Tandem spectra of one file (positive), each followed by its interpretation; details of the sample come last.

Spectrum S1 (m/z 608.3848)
**++++ (> 70 %)** 89.0602 [C4H9O2+]
**+++ (30–70 %)** 133.0860 [C6H13O3+]
**++ (10–30 %)** 87.0446 [C4H7O2+], 177.1121 [C8H17O4+]
**+ (≤ 10 %)** 591.3574
Annotation: Formula C26H54O14, ion [M+NH4]+. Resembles HO-PEG13-OH (OCCOCCOCCOCCOCCOCCOCCOCCOCCOCCOCCOCCOCCO) but not peak for peak; possibly an isomer. Eluted at 276 s.

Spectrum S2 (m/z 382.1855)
**++++ (> 70 %)** 347.1487 [C19H23O6+]
**++ (10–30 %)** 241.1223 [C16H17O2+], 259.1330 [C16H19O3+], 273.1488 [C17H21O3+], 301.1436 [C18H21O4+], 319.1170, 319.1547 [C18H23O5+], 329.1387 [C19H21O5+], 365.1617 [C19H25O7+]
**+ (≤ 10 %)** 189.0917 [C12H13O2+], 199.1124 [C14H15O+], 213.1264, 255.1388 [C17H19O2+], 283.1342 [C18H19O3+], 287.1276 [C17H19O4+], 301.1095, 311.1289 [C19H19O4+], 329.1743, 347.1127, 364.1401, 364.1803, 365.1218
Annotation: Ion C19H28NO7+, likely [M+NH4]+ of C19H24O7; structure open. Eluted at 290 s.

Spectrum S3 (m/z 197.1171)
**++++ (> 70 %)** 179.1065 [C11H15O2+], 197.1168 [precursor]
**+++ (30–70 %)** 107.0858 [C8H11+], 133.1012 [C10H13+], 135.1168 [C10H15+], 161.0959 [C11H13O+]
**++ (10–30 %)** 93.0702 [C7H9+]
**+ (≤ 10 %)** 91.0548 [C7H7+], 95.0494 [C6H7O+], 105.0702 [C8H9+], 109.1014 [C8H13+], 119.0858 [C9H11+], 121.0648 [C8H9O+], 137.0961 [C9H13O+], 151.1117 [C10H15O+]
Annotation: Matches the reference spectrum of Loliolide. Formula C11H16O3, ion [M+H]+, structure CC1(C)CC(O)CC2(C)OC(=O)C=C12. Eluted at 295 s.

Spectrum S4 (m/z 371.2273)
**++++ (> 70 %)** 89.0602 [C4H9O2+ from *CCOCCO]
**+++ (30–70 %)** 133.0859 [C6H13O3+ from *CCOCCOCCO]
**++ (10–30 %)** 177.1122 [C8H17O4+ from *CCOCCOCCOCCO]
**+ (≤ 10 %)** 87.0444 [C4H7O2+]
Annotation: Octaethylene glycol, OCCOCCOCCOCCOCCOCCOCCOCCO; C16H34O9, [M+H]+. No standard was run. Class: Organooxygen compounds. Eluted at 221 s.
Ranked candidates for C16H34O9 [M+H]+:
- Octaethylene glycol, OCCOCCOCCOCCOCCOCCOCCOCCO, p=92%
- not listed, p=8%

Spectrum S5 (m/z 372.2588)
**++++ (> 70 %)** 89.0602 [C4H9O2+], 133.0860 [C6H13O3+]
**+++ (30–70 %)** 327.2005
**++ (10–30 %)** 177.1126 [C8H17O4+]
**+ (≤ 10 %)** 87.0446 [C4H7O2+], 91.9226, 129.0158, 189.0917 [C12H13O2+], 210.7769, 239.1474, 291.1228, 326.1404, 337.1279
Annotation: Ion C16H38NO8+, likely [M+NH4]+ of C16H34O8; structure open. Eluted at 202 s.
Ranked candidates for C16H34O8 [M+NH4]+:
- CCOCCOCCOCCOCCOCCOCCOCCO, p=20%
- not listed, p=80%

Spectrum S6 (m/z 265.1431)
**++++ (> 70 %)** 247.1327 [C15H19O3+], 265.1431 [precursor]
**+++ (30–70 %)** 123.0442 [C7H7O2+], 201.1272 [C14H17O+], 229.1221 [C15H17O2+]
**++ (10–30 %)** 107.0858 [C8H11+], 137.0596 [C8H9O2+], 139.0390 [C7H7O3+], 155.0338 [C7H7O4+], 165.0545 [C9H9O3+], 173.1324 [C13H17+], 177.0547 [C10H9O3+], 211.1114 [C15H15O+]
**+ (≤ 10 %)** 95.0860 [C7H11+], 135.0440 [C8H7O2+], 153.0546 [C8H9O3+], 159.0804 [C11H11O+], 183.1167 [C14H15+], 187.0757 [C12H11O2+], 187.1114 [C13H15O+], 203.1428 [C14H19O+], 219.1378 [C14H19O2+]
Annotation: Ion C15H21O4+, likely [M+H]+ of C15H20O4; structure open. Eluted at 355 s.

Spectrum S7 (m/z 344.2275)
**++++ (> 70 %)** 89.0602 [C4H9O2+ from *CCOCCO]
**+++ (30–70 %)** 133.0860 [C6H13O3+ from *CCOCCOCCO]
**++ (10–30 %)** 177.1122 [C8H17O4+ from *CCOCCOCCOCCO], 327.2012 [C14H31O8+]
Annotation: heptaethylene glycol, OCCOCCOCCOCCOCCOCCOCCO; C14H30O8, [M+NH4]+. No standard was run. Eluted at 201 s.
Ranked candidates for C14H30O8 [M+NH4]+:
- heptaethylene glycol, OCCOCCOCCOCCOCCOCCOCCO, p=96%
- not listed, p=4%

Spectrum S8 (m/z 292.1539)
**++++ (> 70 %)** 292.1541 [precursor]
**++ (10–30 %)** 124.0395 [C6H6NO2+], 138.0551 [C7H8NO2+], 246.1486 [C15H20NO2+]
**+ (≤ 10 %)** 95.0861 [C7H11+], 109.1013 [C8H13+], 112.0393 [C5H6NO2+], 123.1168 [C9H15+], 150.0548 [C8H8NO2+], 152.0703 [C8H10NO2+], 190.0866 [C11H12NO2+], 204.1026 [C12H14NO2+], 214.0871 [C13H12NO2+], 246.1727, 256.1335 [C16H18NO2+], 274.1176, 274.1435 [C16H20NO3+]
Annotation: Ion C16H22NO4+, likely [M+H]+ of C16H21NO4; structure open. Eluted at 340 s.

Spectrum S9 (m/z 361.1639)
**++++ (> 70 %)** 325.1431 [C20H21O4+]
**+++ (30–70 %)** 265.1222 [C18H17O2+], 307.1325, 361.1670 [precursor]
**++ (10–30 %)** 119.0856 [C9H11+], 237.1271 [C17H17O+], 241.1221 [C16H17O2+], 251.1427, 279.1378 [C19H19O2+], 343.1573
**+ (≤ 10 %)** 121.1015 [C9H13+], 143.0853 [C11H11+], 149.0959 [C10H13O+], 157.1009 [C12H13+], 159.0447 [C10H7O2+], 171.0805 [C12H11O+], 209.0598, 209.1325 [C16H17+], 213.0914 [C14H13O2+], 287.1273, 297.1497 [C19H21O3+], 315.1564
Annotation: Ion C20H25O6+, likely [M+H]+ of C20H24O6; structure open. Eluted at 275 s.

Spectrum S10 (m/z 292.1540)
**++++ (> 70 %)** 292.1541 [precursor]
**+++ (30–70 %)** 124.0394 [C6H6NO2+], 246.1487 [C15H20NO2+]
**++ (10–30 %)** 138.0549 [C7H8NO2+], 274.1432
**+ (≤ 10 %)** 123.1172 [C9H15+], 152.0702 [C8H10NO2+], 190.0858 [C11H12NO2+], 256.1327
Annotation: Ion C16H22NO4+, likely [M+H]+ of C16H21NO4; structure open. Eluted at 298 s.

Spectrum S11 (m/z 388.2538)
**++++ (> 70 %)** 89.0602 [C4H9O2+ from *CCOCCO]
**+++ (30–70 %)** 133.0859 [C6H13O3+ from *CCOCCOCCO]
**++ (10–30 %)** 177.1121 [C8H17O4+ from *CCOCCOCCOCCO], 371.2272 [C16H35O9+]
**+ (≤ 10 %)** 87.0446 [C4H7O2+]
Annotation: Octaethylene glycol, OCCOCCOCCOCCOCCOCCOCCOCCO; C16H34O9, [M+NH4]+. No standard was run. Class: Organooxygen compounds. Eluted at 219 s.
Ranked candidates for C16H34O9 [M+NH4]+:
- Octaethylene glycol, OCCOCCOCCOCCOCCOCCOCCOCCO, p=91%
- not listed, p=9%

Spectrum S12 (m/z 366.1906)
**++++ (> 70 %)** 349.1647 [C19H25O6+]
**+++ (30–70 %)** 285.1481, 295.1331 [C19H19O3+], 313.1423, 331.1531
**++ (10–30 %)** 159.0803 [C11H11O+], 171.0803 [C12H11O+], 183.1164 [C14H15+], 201.0912 [C13H13O2+], 211.1120, 223.1481 [C17H19+], 225.1278 [C16H17O+], 239.1434 [C17H19O+], 241.1579, 253.1230 [C17H17O2+], 267.1378 [C18H19O2+], 269.1541 [C18H21O2+], 271.1342 [C17H19O3+], 303.1603 [C18H23O4+], 366.1928 [precursor]
**+ (≤ 10 %)** 157.1011 [C12H13+], 227.1425
Annotation: Ion C19H28NO6+, likely [M+NH4]+ of C19H24O6; structure open. Eluted at 316 s.
Ranked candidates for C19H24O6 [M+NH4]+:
- C=C(C)C1CC=C2C(=O)OC(CC3(C)CC(=O)C(CC(=O)C1)O3)C2O, p=10%
- Abyssomicin I, CC1CCC(=O)C2=C3OC4(C)C(C)CC3(OC2=O)C(C=CC1O)C4O, p=8%
- not listed, p=82%

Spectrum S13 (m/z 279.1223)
**++++ (> 70 %)** 189.1274 [C13H17O+], 215.1067 [C14H15O2+]
**+++ (30–70 %)** 159.1168 [C12H15+], 171.1168 [C13H15+], 187.1117 [C13H15O+], 233.1170 [C14H17O3+], 261.1123 [C15H17O4+], 279.1230 [precursor]
**++ (10–30 %)** 80.9485, 143.0858 [C11H11+], 145.1010 [C11H13+], 147.0806 [C10H11O+], 149.0234, 156.0932 [C12H12+•], 161.0958 [C11H13O+], 169.1010 [C13H13+], 173.0954, 174.1034 [C12H14O+•], 197.0966 [C14H13O+], 199.1122 [C14H15O+], 219.0568, 243.1010
Annotation: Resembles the [M+H]+ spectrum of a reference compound (CC1C(=O)OC2C1CCC1(C)C(=O)C(=O)C(O)C(C)C21, m/z 281.1384); the precursor differs by -H2. (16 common, 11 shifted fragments) So [M+H]+ of C15H18O5. The link is tentative. Eluted at 342 s.

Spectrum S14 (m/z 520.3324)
**++++ (> 70 %)** 89.0602 [C4H9O2+ from *CCOCCO]
**+++ (30–70 %)** 133.0859 [C6H13O3+ from *CCOCCOCCO]
**++ (10–30 %)** 177.1120 [C8H17O4+ from *CCOCCOCCOCCO]
**+ (≤ 10 %)** 87.0446 [C4H7O2+], 503.3058 [C22H47O12+]
Annotation: Putatively undecaethylene glycol (C22H46O12, [M+NH4]+): OCCOCCOCCOCCOCCOCCOCCOCCOCCOCCOCCO. Eluted at 257 s.

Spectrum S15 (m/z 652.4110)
**++++ (> 70 %)** 89.0602 [C4H9O2+]
**+++ (30–70 %)** 133.0860 [C6H13O3+]
**++ (10–30 %)** 87.0445 [C4H7O2+], 177.1122 [C8H17O4+]
Annotation: C28H58O15, [M+NH4]+: HO-PEG14-OH or an isomer (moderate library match). OCCOCCOCCOCCOCCOCCOCCOCCOCCOCCOCCOCCOCCOCCO. Eluted at 284 s.

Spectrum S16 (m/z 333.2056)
**++++ (> 70 %)** 187.1116 [C13H15O+]
**+++ (30–70 %)** 233.1170 [C14H17O3+]
**++ (10–30 %)** 333.2065 [precursor]
**+ (≤ 10 %)** 159.1174 [C12H15+], 287.1643 [C18H23O3+], 315.1587
Annotation: Ion formula C20H29O4+; adduct and structure open. Eluted at 362 s.

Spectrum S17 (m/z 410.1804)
**++++ (> 70 %)** 410.1817 [precursor]
**++ (10–30 %)** 375.1450 [C20H23O7+], 393.1542 [C20H25O8+]
**+ (≤ 10 %)** 109.0651 [C7H9O+], 118.0656, 119.0733, 120.0811, 136.0757, 283.1342 [C18H19O3+], 285.1490 [C18H21O3+], 301.1430, 311.1296 [C19H19O4+], 311.1633, 329.1032 [C18H17O6+], 329.1390 [C19H21O5+], 339.1213, 347.1500 [C19H23O6+], 357.1335 [C20H21O6+], 357.1722, 375.1055, 375.1830, 392.1742
Annotation: Ion formula C20H28NO8+; adduct and structure open. Eluted at 276 s.

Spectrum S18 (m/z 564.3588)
**++++ (> 70 %)** 89.0602 [C4H9O2+ from *CCOCCO]
**+++ (30–70 %)** 133.0860 [C6H13O3+ from *CCOCCOCCO]
**++ (10–30 %)** 87.0446 [C4H7O2+], 177.1122 [C8H17O4+ from *CCOCCOCCOCCO]
**+ (≤ 10 %)** 547.3333 [C24H51O13+]
Annotation: Putatively dodecaethylene glycol (C24H50O13, [M+NH4]+): OCCOCCOCCOCCOCCOCCOCCOCCOCCOCCOCCOCCO. Eluted at 267 s.

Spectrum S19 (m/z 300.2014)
**++++ (> 70 %)** 89.0602 [C4H9O2+ from *CCOCCO]
**+++ (30–70 %)** 133.0860 [C6H13O3+ from *CCOCCOCCO], 283.1750 [C12H27O7+]
**++ (10–30 %)** 177.1121
Annotation: Hexaethylene glycol, OCCOCCOCCOCCOCCOCCO; C12H26O7, [M+NH4]+. No standard was run. Eluted at 178 s.
Ranked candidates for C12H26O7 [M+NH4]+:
- Hexaethylene glycol, OCCOCCOCCOCCOCCOCCO, p=95%
- not listed, p=5%

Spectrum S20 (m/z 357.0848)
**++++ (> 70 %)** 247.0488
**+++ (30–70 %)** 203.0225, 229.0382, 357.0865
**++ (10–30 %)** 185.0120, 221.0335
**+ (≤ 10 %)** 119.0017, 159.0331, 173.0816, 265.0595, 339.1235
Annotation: Unknown. Eluted at 326 s.

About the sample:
Source given for the study: environmental samples
Instrument: Q Exactive
Preparation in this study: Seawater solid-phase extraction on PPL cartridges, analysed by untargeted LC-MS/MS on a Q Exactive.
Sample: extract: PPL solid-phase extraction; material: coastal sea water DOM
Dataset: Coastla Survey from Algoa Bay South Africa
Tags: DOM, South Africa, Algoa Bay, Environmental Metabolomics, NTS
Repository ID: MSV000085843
